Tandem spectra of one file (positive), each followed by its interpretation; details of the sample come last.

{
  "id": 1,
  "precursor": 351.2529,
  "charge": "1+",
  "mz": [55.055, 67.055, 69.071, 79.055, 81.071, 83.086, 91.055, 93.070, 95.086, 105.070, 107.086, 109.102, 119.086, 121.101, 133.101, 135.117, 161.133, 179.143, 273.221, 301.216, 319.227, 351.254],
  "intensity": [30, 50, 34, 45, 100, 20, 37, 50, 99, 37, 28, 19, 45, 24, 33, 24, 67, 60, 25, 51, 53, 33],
  "assignment": ["C4H7+", "C5H7+", "C5H9+", "C6H7+", "C6H9+", "C6H11+", "C7H7+", "C7H9+", "C7H11+", "C8H9+", "C8H11+", "C8H13+", "C9H11+", "C9H13+", "C10H13+", "C10H15+", "C12H17+", "C12H19O+", "C19H29O+ (loss of C2H6O3)", "C20H29O2+ (loss of CH6O2)", "", "precursor"]
}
Ion C21H35O4+, likely [M+H]+ of C21H34O4; structure open. Confidence 0.72. Energy setting: 27.5.

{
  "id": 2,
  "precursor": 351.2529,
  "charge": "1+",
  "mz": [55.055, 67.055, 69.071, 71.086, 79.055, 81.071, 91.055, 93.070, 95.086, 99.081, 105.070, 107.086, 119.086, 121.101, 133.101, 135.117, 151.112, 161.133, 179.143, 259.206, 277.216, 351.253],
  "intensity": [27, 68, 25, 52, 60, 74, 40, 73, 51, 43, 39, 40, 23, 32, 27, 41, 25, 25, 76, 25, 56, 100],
  "assignment": ["C4H7+", "C5H7+", "C5H9+", "C5H11+", "C6H7+", "C6H9+", "C7H7+", "C7H9+", "C7H11+", "C6H11O+", "C8H9+", "C8H11+", "C9H11+", "C9H13+", "C10H13+", "C10H15+", "C10H15O+", "C12H17+", "C12H19O+", "C18H27O+ (loss of C3H8O3)", "C18H29O2+ (loss of C3H6O2)", "precursor"]
}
The ion is C21H35O4+. Confidence 1.00. Energy setting: 27.5.

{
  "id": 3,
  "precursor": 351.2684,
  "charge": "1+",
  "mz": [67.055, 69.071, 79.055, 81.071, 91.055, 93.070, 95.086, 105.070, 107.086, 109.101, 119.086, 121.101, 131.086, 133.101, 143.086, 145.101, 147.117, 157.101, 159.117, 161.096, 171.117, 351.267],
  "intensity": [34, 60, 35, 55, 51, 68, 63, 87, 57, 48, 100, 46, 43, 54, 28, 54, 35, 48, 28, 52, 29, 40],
  "assignment": ["C5H7+", "C5H9+", "C6H7+", "C6H9+", "C7H7+", "C7H9+", "C7H11+", "C8H9+", "C8H11+", "C8H13+", "C9H11+", "C9H13+", "C10H11+", "C10H13+", "C11H11+", "C11H13+", "C11H15+", "C12H13+", "C12H15+", "C11H13O+", "C13H15+", "precursor"]
}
The ion is C25H35O+. Likely class: Prenol lipids. Confidence 1.00. Energy setting: 27.5.

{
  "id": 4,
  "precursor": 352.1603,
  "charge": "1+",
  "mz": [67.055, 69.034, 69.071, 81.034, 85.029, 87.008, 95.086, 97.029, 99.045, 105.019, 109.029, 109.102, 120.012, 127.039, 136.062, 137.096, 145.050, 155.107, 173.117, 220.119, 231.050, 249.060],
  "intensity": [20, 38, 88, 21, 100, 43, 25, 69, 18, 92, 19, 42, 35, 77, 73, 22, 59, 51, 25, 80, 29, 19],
  "assignment": ["C5H7+", "C4H5O+", "C5H9+", "C5H5O+", "C4H5O2+", "C3H3O3+", "C7H11+", "C5H5O2+", "C5H7O2+", "C3H5O4+", "C6H5O2+", "C8H13+", "", "C6H7O3+", "", "C9H13O+", "C6H9O4+", "C9H15O2+", "C9H17O3+", "C9H18NO5+", "", ""]
}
The ion is C14H26NO9+. Confidence 1.00. Energy setting: 27.5.

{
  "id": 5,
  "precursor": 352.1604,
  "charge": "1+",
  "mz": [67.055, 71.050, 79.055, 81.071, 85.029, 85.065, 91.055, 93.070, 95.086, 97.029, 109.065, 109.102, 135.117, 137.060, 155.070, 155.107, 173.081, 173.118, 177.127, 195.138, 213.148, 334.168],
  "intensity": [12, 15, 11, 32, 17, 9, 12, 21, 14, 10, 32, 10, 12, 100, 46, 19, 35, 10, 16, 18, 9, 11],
  "assignment": ["C5H7+", "C4H7O+", "C6H7+", "C6H9+", "C4H5O2+", "C5H9O+", "C7H7+", "C7H9+", "C7H11+", "C5H5O2+", "C7H9O+", "C8H13+", "C10H15+", "C8H9O2+", "C8H11O3+", "C9H15O2+", "C8H13O4+", "C9H17O3+", "C12H17O+", "C12H19O2+", "", ""]
}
Ion C14H26NO9+, likely [M+NH4]+ of C14H22O9; structure open. Confidence 0.99. Energy setting: 27.5.

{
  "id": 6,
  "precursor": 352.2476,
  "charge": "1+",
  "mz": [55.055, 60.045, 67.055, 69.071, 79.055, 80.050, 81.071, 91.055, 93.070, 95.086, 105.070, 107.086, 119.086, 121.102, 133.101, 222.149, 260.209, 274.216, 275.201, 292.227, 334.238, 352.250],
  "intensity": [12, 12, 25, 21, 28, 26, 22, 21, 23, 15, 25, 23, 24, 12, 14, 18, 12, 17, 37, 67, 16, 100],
  "assignment": ["C4H7+", "C2H6NO+", "C5H7+", "C5H9+", "C6H7+", "C5H6N+", "C6H9+", "C7H7+", "C7H9+", "C7H11+", "C8H9+", "C8H11+", "C9H11+", "C9H13+", "C10H13+", "C13H20NO2+", "", "C18H28NO+ (loss of C2H6O3)", "C18H27O2+ (loss of C2H7NO2)", "C18H30NO2+ (loss of C2H4O2)", "C20H32NO3+ (loss of H2O)", "precursor"]
}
The ion is C20H34NO4+. Confidence 0.99. Energy setting: 27.5.

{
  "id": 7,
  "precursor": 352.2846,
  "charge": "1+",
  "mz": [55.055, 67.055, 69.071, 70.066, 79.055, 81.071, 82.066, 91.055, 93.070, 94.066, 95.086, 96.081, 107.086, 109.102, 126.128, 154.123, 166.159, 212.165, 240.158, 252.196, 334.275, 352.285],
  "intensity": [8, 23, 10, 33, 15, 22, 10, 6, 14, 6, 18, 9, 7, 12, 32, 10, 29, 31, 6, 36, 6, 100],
  "assignment": ["C4H7+", "C5H7+", "C5H9+", "C4H8N+", "C6H7+", "C6H9+", "C5H8N+", "C7H7+", "C7H9+", "C6H8N+", "C7H11+", "C6H10N+", "C8H11+", "C8H13+", "C8H16N+", "C9H16NO+", "C11H20N+", "C12H22NO2+", "", "C15H26NO2+", "C21H36NO2+ (loss of H2O)", "precursor"]
}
The ion is C21H38NO3+. Confidence 1.00. Energy setting: 27.5.

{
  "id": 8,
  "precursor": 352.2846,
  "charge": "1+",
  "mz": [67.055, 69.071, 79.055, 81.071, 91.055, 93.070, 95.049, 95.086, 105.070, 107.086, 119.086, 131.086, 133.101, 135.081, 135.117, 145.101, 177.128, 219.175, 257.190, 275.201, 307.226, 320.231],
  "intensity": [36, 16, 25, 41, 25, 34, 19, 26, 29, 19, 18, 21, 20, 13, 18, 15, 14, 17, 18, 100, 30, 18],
  "assignment": ["C5H7+", "C5H9+", "C6H7+", "C6H9+", "C7H7+", "C7H9+", "C6H7O+", "C7H11+", "C8H9+", "C8H11+", "C9H11+", "C10H11+", "C10H13+", "C9H11O+", "C10H15+", "", "C12H17O+", "C15H23O+", "C18H25O+ (loss of C3H13NO2)", "C18H27O2+ (loss of C3H11NO)", "", ""]
}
The ion is C21H38NO3+. Confidence 1.00. Energy setting: 27.5.

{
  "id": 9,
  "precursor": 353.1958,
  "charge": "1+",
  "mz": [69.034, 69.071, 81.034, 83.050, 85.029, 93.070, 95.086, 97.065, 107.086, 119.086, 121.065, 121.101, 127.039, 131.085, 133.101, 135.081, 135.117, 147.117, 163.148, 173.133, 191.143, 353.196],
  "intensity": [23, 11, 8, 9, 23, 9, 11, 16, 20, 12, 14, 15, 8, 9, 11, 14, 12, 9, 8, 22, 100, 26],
  "assignment": ["C4H5O+", "C5H9+", "C5H5O+", "C5H7O+", "C4H5O2+", "C7H9+", "C7H11+", "C6H9O+", "C8H11+", "C9H11+", "C8H9O+", "C9H13+", "C6H7O3+", "C10H11+", "C10H13+", "C9H11O+", "C10H15+", "C11H15+", "C12H19+", "C13H17+", "C13H19O+", "precursor"]
}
The ion is C19H29O6+. Confidence 0.99. Energy setting: 27.5.

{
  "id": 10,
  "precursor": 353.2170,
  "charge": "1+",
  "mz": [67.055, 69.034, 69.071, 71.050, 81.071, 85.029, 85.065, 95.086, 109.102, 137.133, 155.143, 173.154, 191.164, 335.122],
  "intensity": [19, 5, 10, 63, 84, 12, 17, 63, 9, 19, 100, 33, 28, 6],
  "assignment": ["C5H7+", "C4H5O+", "C5H9+", "C4H7O+", "C6H9+", "C4H5O2+", "C5H9O+", "C7H11+", "C8H13+", "C10H17+", "C10H19O+", "C10H21O2+", "C10H23O3+", ""]
}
Ion C16H33O8+, likely [M+H]+ of C16H32O8; structure open. Likely class: Fatty Acyls. Confidence 0.98. Energy setting: 27.5.

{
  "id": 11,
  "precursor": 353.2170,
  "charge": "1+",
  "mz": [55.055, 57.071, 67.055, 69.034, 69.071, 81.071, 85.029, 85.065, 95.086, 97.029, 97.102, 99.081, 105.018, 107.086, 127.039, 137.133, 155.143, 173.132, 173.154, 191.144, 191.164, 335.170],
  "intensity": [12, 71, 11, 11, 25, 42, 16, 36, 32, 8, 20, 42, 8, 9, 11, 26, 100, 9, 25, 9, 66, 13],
  "assignment": ["C4H7+", "C4H9+", "C5H7+", "C4H5O+", "C5H9+", "C6H9+", "C4H5O2+", "C5H9O+", "C7H11+", "C5H5O2+", "C7H13+", "C6H11O+", "C3H5O4+", "C8H11+", "C6H7O3+", "C10H17+", "C10H19O+", "C13H17+", "C10H21O2+", "C13H19O+", "C10H23O3+", ""]
}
Ion C16H33O8+, likely [M+H]+ of C16H32O8; structure open. Likely class: Fatty Acyls. Confidence 0.97. Energy setting: 27.5.

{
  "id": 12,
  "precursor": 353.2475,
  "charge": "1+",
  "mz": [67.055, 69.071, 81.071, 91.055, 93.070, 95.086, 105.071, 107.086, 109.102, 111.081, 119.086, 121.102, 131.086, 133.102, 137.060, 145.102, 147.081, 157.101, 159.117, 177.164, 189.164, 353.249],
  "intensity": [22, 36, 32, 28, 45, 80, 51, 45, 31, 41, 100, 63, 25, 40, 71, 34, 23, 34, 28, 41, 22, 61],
  "assignment": ["C5H7+", "C5H9+", "C6H9+", "C7H7+", "C7H9+", "C7H11+", "C8H9+", "C8H11+", "C8H13+", "C7H11O+", "C9H11+", "C9H13+", "C10H11+", "C10H13+", "C8H9O2+", "C11H13+", "C10H11O+", "C12H13+", "C12H15+", "C13H21+", "C14H21+", "precursor"]
}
The ion is C24H33O2+. Confidence 0.98. Energy setting: 27.5.

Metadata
Organism listed for the study: Boehmeria nivea
Acquired on: Q Exactive
Title: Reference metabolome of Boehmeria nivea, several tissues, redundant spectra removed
